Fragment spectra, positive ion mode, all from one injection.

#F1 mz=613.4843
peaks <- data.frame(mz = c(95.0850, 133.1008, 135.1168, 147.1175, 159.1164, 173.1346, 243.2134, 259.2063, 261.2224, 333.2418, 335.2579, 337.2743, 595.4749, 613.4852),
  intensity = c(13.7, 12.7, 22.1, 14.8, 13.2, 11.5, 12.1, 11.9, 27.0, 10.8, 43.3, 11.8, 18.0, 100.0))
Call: Likely formula C39H64O5 ([M+H]+, ion C39H65O5+). Class: Glycerolipids. RT = 576 s

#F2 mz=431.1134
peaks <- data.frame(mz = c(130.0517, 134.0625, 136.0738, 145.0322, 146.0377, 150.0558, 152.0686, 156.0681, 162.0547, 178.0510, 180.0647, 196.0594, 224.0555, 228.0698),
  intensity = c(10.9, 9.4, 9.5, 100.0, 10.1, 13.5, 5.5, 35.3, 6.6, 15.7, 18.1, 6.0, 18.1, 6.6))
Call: No confident match or formula. RT = 209 s

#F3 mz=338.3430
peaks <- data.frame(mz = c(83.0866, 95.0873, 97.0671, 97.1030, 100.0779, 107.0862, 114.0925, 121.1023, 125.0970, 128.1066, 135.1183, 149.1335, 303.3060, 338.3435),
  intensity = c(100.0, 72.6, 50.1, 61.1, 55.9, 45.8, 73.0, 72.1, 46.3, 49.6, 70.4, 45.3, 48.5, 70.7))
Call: Likely formula C22H43NO ([M+H]+, ion C22H44NO+). RT = 585 s

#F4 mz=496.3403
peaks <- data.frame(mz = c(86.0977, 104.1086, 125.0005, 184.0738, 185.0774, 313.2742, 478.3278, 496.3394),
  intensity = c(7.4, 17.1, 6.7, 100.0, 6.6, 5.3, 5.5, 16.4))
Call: Level 3: LPC 16:0 | C24H50NO7P | [M+H]+. RT = 422 s

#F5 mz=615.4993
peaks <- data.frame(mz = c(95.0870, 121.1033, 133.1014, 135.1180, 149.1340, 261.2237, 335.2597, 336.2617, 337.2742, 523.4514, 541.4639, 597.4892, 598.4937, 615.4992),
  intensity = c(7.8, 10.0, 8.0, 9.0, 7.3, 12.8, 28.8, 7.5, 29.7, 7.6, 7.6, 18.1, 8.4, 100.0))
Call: Best ion formula, uncertain: C39H67O5+. RT = 626 s

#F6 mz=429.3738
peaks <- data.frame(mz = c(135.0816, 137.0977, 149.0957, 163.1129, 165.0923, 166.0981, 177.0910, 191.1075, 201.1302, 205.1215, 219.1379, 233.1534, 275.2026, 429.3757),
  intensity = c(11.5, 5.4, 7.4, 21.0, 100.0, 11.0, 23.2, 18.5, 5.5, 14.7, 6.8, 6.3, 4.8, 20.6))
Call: The ion is C29H49O2+. Class: Prenol lipids. RT = 631 s.
Chance of each structure: Cc1c(C)c2c(c(C)c1O)C=CC(C)(CCCC(C)CCCC(C)CCCC(C)C)O2 as [M+H]+ (0.12); Tocopherylquinone, CC1=C(C)C(=O)C(CCC(C)(O)CCCC(C)CCCC(C)CCCC(C)C)=C(C)C1=O as [M+H-H2O]+ (0.09); Cc1c(C)c2c(c(C)c1O)CCC(C)(CCCC(C)CCCC(C)CCCC(C)(C)O)O2 as [M+H-H2O]+ (0.04); 13-hydroxy-alpha-tocopherol, Cc1c(C)c2c(c(C)c1O)CCC(C)(CCCC(C)CCCC(C)CCCC(C)CO)O2 as [M+H-H2O]+ (0.03); none of these (0.72)

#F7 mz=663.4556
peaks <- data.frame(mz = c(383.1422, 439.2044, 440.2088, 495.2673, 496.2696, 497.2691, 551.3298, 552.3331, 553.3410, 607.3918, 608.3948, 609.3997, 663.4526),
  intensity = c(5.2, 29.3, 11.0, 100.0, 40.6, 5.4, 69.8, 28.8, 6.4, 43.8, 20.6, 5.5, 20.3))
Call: Tris(2,4-di-tert-butylphenyl)phosphate, C42H63O4P, [M+H]+, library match (level 2). SMILES CC(C)(C)c1ccc(OP(=O)(Oc2ccc(C(C)(C)C)cc2C(C)(C)C)Oc2ccc(C(C)(C)C)cc2C(C)(C)C)c(C(C)(C)C)c1. Belongs to Organic acids and derivatives > Organic phosphoric acids and derivatives. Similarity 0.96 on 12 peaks. RT = 709 s

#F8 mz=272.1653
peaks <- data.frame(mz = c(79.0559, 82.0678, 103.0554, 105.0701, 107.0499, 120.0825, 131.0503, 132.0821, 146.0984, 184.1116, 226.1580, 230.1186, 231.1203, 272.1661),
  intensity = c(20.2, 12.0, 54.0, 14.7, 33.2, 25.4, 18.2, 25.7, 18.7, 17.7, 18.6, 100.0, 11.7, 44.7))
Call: The ion is C17H22NO2+. RT = 248 s

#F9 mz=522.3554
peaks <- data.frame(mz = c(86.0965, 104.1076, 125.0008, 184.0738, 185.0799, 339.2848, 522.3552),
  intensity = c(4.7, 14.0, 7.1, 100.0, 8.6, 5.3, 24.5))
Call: Fragments are those of a lysophosphatidylcholine. Mass fits LPC 18:1, C26H52NO7P, as [M+H]+. RT = 431 s

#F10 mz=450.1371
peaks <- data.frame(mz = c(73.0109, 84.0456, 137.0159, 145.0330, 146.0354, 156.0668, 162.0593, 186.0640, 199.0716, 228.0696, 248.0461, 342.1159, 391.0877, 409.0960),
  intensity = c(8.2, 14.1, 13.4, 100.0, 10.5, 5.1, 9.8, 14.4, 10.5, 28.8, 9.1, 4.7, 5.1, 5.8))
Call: Likely formula C17H27N3O7S2 ([M+H]+, ion C17H28N3O7S2+). Class: Carboxylic acids and derivatives. RT = 145 s.
Chance of each structure for C17H27N3O7S2 [M+H]+: C=CCSCC(NC(=O)CCC(N)C(=O)NC(C[S+]([O-])CC=C)C(=O)O)C(=O)O (in silico) (0.17); CC=CSCC(NC(=O)C(CS(=O)C=CC)NC(=O)CCC(N)C(=O)O)C(=O)O (0.07); none of these (0.76)

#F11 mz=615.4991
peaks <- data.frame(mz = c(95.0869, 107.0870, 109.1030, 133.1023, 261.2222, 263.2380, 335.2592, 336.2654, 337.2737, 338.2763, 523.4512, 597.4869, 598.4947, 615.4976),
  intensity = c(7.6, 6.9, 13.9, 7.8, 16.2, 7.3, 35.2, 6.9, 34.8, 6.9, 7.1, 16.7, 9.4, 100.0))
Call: Best ion formula, uncertain: C39H67O5+. RT = 594 s

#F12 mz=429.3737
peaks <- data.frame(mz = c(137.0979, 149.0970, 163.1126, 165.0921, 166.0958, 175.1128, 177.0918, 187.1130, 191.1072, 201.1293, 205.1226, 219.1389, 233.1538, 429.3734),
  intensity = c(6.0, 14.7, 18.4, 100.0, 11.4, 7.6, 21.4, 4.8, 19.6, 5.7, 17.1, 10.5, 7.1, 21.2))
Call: The ion is C29H49O2+. Class: Prenol lipids. RT = 640 s

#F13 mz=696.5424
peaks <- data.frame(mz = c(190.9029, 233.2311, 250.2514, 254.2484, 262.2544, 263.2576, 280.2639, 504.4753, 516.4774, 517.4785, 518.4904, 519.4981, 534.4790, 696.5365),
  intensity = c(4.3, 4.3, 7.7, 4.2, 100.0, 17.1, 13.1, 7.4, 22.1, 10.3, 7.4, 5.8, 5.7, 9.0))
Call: Likely formula C40H73NO8 ([M+H]+, ion C40H74NO8+). RT = 597 s

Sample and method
Source given for the study: food metagenome
Acquired on: maXis
Sample metadata: setting: solid material, frozen; food category: food_source_plant; method: C18 reverse phase UHPLC, ESI positive, Bruker maXis impact HD; extract: ethanol-water (19:1); material: Garlic_raw
Study: GFOP - Food - Beverage - Data set 1
Tags: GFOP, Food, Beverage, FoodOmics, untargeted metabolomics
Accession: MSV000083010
